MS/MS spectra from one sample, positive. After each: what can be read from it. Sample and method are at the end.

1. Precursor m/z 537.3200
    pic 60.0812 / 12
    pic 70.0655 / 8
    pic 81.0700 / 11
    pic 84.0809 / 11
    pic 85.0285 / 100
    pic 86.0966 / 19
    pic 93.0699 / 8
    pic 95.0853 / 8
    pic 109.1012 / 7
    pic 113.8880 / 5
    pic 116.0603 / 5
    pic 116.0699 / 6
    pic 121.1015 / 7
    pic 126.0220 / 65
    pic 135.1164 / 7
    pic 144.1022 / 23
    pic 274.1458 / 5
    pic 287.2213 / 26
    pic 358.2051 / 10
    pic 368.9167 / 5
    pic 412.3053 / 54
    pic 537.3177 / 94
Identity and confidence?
Ion C25H49N2O8S+, likely [M+H]+ of C25H48N2O8S; structure open. Likely class: Fatty Acyls. (p = 0.94). Retention time: 259 s.
Candidates for C25H48N2O8S [M+H]+, with the chance of each: C[N+](C)(C)CC(CC(=O)[O-])OC(=O)CCCCCCCCCCCCCCC(=O)NCCS(=O)(=O)O (in silico) (0.21) | not listed (0.79)
Peak assignments: 60.0812 = C3H10N+ | 70.0655 = C4H8N+ | 81.0700 = C6H9+ | 84.0809 = C5H10N+ | 85.0285 = C4H5O2+ | 86.0966 = C5H12N+ | 93.0699 = C7H9+ | 95.0853 = C7H11+ | 109.1012 = C8H13+ | 116.0699 = C5H10NO2+ | 121.1015 = C9H13+ | 126.0220 = C2H8NO3S+ | 135.1164 = C10H15+ | 144.1022 = C7H14NO2+ | 287.2213 = C16H31O4+ | 358.2051 = C18H32NO4S+ | 412.3053 = C23H42NO5+ | 537.3177 = C25H49N2O8S+ precursor

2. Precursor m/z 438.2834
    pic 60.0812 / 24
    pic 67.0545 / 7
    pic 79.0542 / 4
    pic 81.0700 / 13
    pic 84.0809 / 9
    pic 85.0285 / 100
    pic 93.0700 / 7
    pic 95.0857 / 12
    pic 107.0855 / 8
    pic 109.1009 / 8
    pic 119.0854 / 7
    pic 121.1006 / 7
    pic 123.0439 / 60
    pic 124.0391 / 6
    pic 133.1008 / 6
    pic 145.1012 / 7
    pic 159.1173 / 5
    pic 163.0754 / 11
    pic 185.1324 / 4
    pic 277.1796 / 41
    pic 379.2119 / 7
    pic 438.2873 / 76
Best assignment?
Fragments are those of a acylcarnitine. Mass fits CAR 17:4;O2, C24H39NO6, as [M+H]+. Retention time: 260 s.
Peak assignments: 60.0812 = C3H10N+ | 67.0545 = C5H7+ | 79.0542 = C6H7+ | 81.0700 = C6H9+ | 84.0809 = C5H10N+ | 85.0285 = C4H5O2+ | 93.0700 = C7H9+ | 95.0857 = C7H11+ | 107.0855 = C8H11+ | 109.1009 = C8H13+ | 119.0854 = C9H11+ | 121.1006 = C9H13+ | 123.0439 = C7H7O2+ | 124.0391 = C6H6NO2+ | 133.1008 = C10H13+ | 145.1012 = C11H13+ | 159.1173 = C12H15+ | 163.0754 = C10H11O2+ | 185.1324 = C14H17+ | 277.1796 = C17H25O3+ | 379.2119 = C21H31O6+ (loss of C3H9N) | 438.2873 = C24H40NO6+ precursor

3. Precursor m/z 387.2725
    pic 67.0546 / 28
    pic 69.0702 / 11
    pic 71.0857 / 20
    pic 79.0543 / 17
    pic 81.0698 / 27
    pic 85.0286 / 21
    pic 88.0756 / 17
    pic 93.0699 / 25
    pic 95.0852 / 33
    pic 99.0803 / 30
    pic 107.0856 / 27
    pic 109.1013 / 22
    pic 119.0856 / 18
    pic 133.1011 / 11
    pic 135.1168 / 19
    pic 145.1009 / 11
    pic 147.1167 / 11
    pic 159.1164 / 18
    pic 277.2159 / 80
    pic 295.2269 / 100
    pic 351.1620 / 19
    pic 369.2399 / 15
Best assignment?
Ion C21H39O6+, likely [M+H]+ of C21H38O6; structure open. (p = 0.91). Retention time: 275 s.
Peak assignments: 67.0546 = C5H7+ | 69.0702 = C5H9+ | 71.0857 = C5H11+ | 79.0543 = C6H7+ | 81.0698 = C6H9+ | 85.0286 = C4H5O2+ | 93.0699 = C7H9+ | 95.0852 = C7H11+ | 99.0803 = C6H11O+ | 107.0856 = C8H11+ | 109.1013 = C8H13+ | 119.0856 = C9H11+ | 133.1011 = C10H13+ | 135.1168 = C10H15+ | 145.1009 = C11H13+ | 147.1167 = C11H15+ | 159.1164 = C12H15+ | 277.2159 = C18H29O2+ | 295.2269 = C18H31O3+ (loss of C3H8O3)

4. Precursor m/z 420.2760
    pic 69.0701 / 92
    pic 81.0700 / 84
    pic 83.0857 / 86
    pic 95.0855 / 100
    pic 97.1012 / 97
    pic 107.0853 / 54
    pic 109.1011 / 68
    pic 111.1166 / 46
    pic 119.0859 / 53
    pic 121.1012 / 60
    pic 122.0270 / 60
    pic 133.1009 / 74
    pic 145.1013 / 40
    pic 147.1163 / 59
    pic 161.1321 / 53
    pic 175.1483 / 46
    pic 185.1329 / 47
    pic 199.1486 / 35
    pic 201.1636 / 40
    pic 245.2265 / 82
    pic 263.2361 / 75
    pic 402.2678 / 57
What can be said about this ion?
Ion C21H42NO5S+, likely [M+H]+ of C21H41NO5S; structure open. (p = 0.97). Retention time: 303 s.
Peak assignments: 69.0701 = C5H9+ | 81.0700 = C6H9+ | 83.0857 = C6H11+ | 95.0855 = C7H11+ | 97.1012 = C7H13+ | 107.0853 = C8H11+ | 109.1011 = C8H13+ | 111.1166 = C8H15+ | 119.0859 = C9H11+ | 121.1012 = C9H13+ | 122.0270 = C3H8NO2S+ | 133.1009 = C10H13+ | 145.1013 = C11H13+ | 147.1163 = C11H15+ | 161.1321 = C12H17+ | 175.1483 = C13H19+ | 185.1329 = C14H17+ | 199.1486 = C15H19+ | 201.1636 = C15H21+ | 245.2265 = C18H29+ | 263.2361 = C18H31O+ | 402.2678 = C21H40NO4S+ (loss of H2O)

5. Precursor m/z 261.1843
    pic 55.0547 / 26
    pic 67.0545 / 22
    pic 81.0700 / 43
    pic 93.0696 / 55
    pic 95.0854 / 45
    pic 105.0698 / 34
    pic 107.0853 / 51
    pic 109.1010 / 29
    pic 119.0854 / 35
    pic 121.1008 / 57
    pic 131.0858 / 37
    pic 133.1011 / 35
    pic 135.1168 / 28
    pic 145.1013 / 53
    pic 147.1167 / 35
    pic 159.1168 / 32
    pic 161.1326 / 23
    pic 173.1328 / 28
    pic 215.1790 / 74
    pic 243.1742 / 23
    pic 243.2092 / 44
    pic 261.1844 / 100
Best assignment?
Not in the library, but it fragments like Androsterone (CC12CCC3C(CCC4CC(O)CCC43C)C1CCC2=O) offset by -30.0470 = -C2H6. Formula C17H24O2, [M+H]+. Treat the relationship as a lead only. Retention time: 309 s.
Peak assignments: 55.0547 = C4H7+ | 67.0545 = C5H7+ | 81.0700 = C6H9+ | 93.0696 = C7H9+ | 95.0854 = C7H11+ | 105.0698 = C8H9+ | 107.0853 = C8H11+ | 109.1010 = C8H13+ | 119.0854 = C9H11+ | 121.1008 = C9H13+ | 131.0858 = C10H11+ | 133.1011 = C10H13+ | 135.1168 = C10H15+ | 145.1013 = C11H13+ | 147.1167 = C11H15+ | 159.1168 = C12H15+ | 161.1326 = C12H17+ | 173.1328 = C13H17+ (loss of C4H8O2) | 215.1790 = C16H23+ (loss of CH2O2) | 261.1844 = C17H25O2+ precursor

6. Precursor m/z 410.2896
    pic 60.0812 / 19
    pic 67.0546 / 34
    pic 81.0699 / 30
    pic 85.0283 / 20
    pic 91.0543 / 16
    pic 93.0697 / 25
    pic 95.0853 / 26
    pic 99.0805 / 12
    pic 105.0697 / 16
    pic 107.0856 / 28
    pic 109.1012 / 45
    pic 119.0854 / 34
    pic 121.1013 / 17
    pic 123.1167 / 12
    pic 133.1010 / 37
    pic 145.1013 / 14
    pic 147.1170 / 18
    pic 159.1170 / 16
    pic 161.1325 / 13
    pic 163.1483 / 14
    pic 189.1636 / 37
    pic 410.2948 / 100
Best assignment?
Lipid: CAR 16:3;O (C23H39NO5, [M+H]+). Retention time: 316 s.
Peak assignments: 60.0812 = C3H10N+ | 67.0546 = C5H7+ | 81.0699 = C6H9+ | 85.0283 = C4H5O2+ | 91.0543 = C7H7+ | 93.0697 = C7H9+ | 95.0853 = C7H11+ | 99.0805 = C6H11O+ | 105.0697 = C8H9+ | 107.0856 = C8H11+ | 109.1012 = C8H13+ | 119.0854 = C9H11+ | 121.1013 = C9H13+ | 123.1167 = C9H15+ | 133.1010 = C10H13+ | 145.1013 = C11H13+ | 147.1170 = C11H15+ | 159.1170 = C12H15+ | 161.1325 = C12H17+ | 163.1483 = C12H19+ | 189.1636 = C14H21+ | 410.2948 = C23H40NO5+ precursor

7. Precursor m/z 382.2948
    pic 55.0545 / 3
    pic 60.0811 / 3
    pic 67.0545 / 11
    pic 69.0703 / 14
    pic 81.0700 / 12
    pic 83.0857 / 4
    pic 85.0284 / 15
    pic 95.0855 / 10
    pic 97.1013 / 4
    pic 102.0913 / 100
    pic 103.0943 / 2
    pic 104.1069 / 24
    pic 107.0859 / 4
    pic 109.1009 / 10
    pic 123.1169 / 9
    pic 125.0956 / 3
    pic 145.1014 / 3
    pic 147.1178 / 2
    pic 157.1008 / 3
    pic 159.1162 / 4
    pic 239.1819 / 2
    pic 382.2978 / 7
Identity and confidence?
The ion is C22H40NO4+. (p = 0.97). Retention time: 327 s.
Peak assignments: 67.0545 = C5H7+ | 69.0703 = C5H9+ | 81.0700 = C6H9+ | 85.0284 = C4H5O2+ | 95.0855 = C7H11+ | 97.1013 = C7H13+ | 102.0913 = C5H12NO+ | 104.1069 = C5H14NO+ | 109.1009 = C8H13+ | 123.1169 = C9H15+ | 382.2978 = C22H40NO4+ precursor

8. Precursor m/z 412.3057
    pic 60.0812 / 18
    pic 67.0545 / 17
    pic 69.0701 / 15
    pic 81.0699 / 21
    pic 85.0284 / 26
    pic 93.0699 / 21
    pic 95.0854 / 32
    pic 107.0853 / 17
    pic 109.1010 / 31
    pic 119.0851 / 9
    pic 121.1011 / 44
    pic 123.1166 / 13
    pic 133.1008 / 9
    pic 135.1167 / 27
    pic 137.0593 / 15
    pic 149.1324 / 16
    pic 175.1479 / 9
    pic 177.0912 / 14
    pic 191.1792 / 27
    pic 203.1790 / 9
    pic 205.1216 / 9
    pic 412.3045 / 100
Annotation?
Fragments are those of a acylcarnitine. Mass fits CAR 16:2;O, C23H41NO5, as [M+H]+. Only the carbons, unsaturation and extra oxygens of the chain are known. Retention time: 335 s.
Peak assignments: 60.0812 = C3H10N+ | 67.0545 = C5H7+ | 69.0701 = C5H9+ | 81.0699 = C6H9+ | 85.0284 = C4H5O2+ | 93.0699 = C7H9+ | 95.0854 = C7H11+ | 107.0853 = C8H11+ | 109.1010 = C8H13+ | 119.0851 = C9H11+ | 121.1011 = C9H13+ | 123.1166 = C9H15+ | 133.1008 = C10H13+ | 135.1167 = C10H15+ | 137.0593 = C8H9O2+ | 149.1324 = C11H17+ | 175.1479 = C13H19+ | 177.0912 = C11H13O2+ | 191.1792 = C14H23+ | 203.1790 = C15H23+ | 205.1216 = C13H17O2+ | 412.3045 = C23H42NO5+ precursor

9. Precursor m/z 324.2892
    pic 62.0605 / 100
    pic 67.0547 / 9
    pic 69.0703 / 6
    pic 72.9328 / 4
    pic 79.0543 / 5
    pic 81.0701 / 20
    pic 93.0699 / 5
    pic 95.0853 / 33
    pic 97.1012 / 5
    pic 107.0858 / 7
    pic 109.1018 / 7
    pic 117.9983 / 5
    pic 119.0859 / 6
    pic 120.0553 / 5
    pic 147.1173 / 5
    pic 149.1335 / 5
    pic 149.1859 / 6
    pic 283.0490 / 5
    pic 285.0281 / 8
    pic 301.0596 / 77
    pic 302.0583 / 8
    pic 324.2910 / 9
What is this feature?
Fragments are those of a N-acylethanolamine. Mass fits NAE 18:2, C20H37NO2, as [M+H]+. Retention time: 353 s.
Peak assignments: 62.0605 = C2H8NO+ | 67.0547 = C5H7+ | 69.0703 = C5H9+ | 79.0543 = C6H7+ | 81.0701 = C6H9+ | 93.0699 = C7H9+ | 95.0853 = C7H11+ | 97.1012 = C7H13+ | 107.0858 = C8H11+ | 109.1018 = C8H13+ | 119.0859 = C9H11+ | 147.1173 = C11H15+ | 324.2910 = C20H38NO2+ precursor

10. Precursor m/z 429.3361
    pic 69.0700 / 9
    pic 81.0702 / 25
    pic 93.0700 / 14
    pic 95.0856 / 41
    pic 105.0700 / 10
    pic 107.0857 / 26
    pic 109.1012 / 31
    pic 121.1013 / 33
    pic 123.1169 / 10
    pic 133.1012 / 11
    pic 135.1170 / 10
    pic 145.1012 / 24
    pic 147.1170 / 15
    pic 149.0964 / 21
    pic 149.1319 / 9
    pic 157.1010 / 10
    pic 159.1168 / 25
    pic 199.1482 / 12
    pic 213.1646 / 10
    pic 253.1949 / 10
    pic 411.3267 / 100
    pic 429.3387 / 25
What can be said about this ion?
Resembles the [M+H-H2O]+ spectrum of ChenoDeoxyCholic acid (CC(CCC(=O)O)C1CCC2C3C(O)CC4CC(O)CCC4(C)C3CCC12C, m/z 375.2894); the precursor differs by +C4H6. Ion formula C28H45O3+. The scaffold is a hypothesis. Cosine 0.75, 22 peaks. Retention time: 361 s.
Peak assignments: 69.0700 = C5H9+ | 81.0702 = C6H9+ | 93.0700 = C7H9+ | 95.0856 = C7H11+ | 105.0700 = C8H9+ | 107.0857 = C8H11+ | 109.1012 = C8H13+ | 121.1013 = C9H13+ | 123.1169 = C9H15+ | 133.1012 = C10H13+ | 135.1170 = C10H15+ | 145.1012 = C11H13+ | 147.1170 = C11H15+ | 149.1319 = C11H17+ | 157.1010 = C12H13+ | 159.1168 = C12H15+ | 199.1482 = C15H19+ | 213.1646 = C16H21+ | 411.3267 = C28H43O2+ (loss of H2O) | 429.3387 = C28H45O3+ precursor

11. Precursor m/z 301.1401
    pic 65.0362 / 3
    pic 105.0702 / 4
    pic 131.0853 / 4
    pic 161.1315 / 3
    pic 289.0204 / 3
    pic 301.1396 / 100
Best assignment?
The ion is C16H22NaO4+. (p = 0.93). Retention time: 405 s.
Peak assignments: 105.0702 = C8H9+ | 131.0853 = C10H11+ | 161.1315 = C12H17+ | 301.1396 = C16H22NaO4+ precursor

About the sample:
Organism: Mus musculus
MS platform: Q Exactive
Study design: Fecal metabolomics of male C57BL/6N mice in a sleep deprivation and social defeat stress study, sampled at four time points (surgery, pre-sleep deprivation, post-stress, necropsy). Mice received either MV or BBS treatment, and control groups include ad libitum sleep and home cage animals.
Latitude and longitude as deposited: 42.06 N, 87.67 W
Method: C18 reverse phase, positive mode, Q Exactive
Time: necropsy
Extract: methanol-water (1:1)
Sleep: sleep deprivation
Treatment: BBS (control)
Material: stool
Strain: C57BL/6N
Data set: ONR Primary - Stool
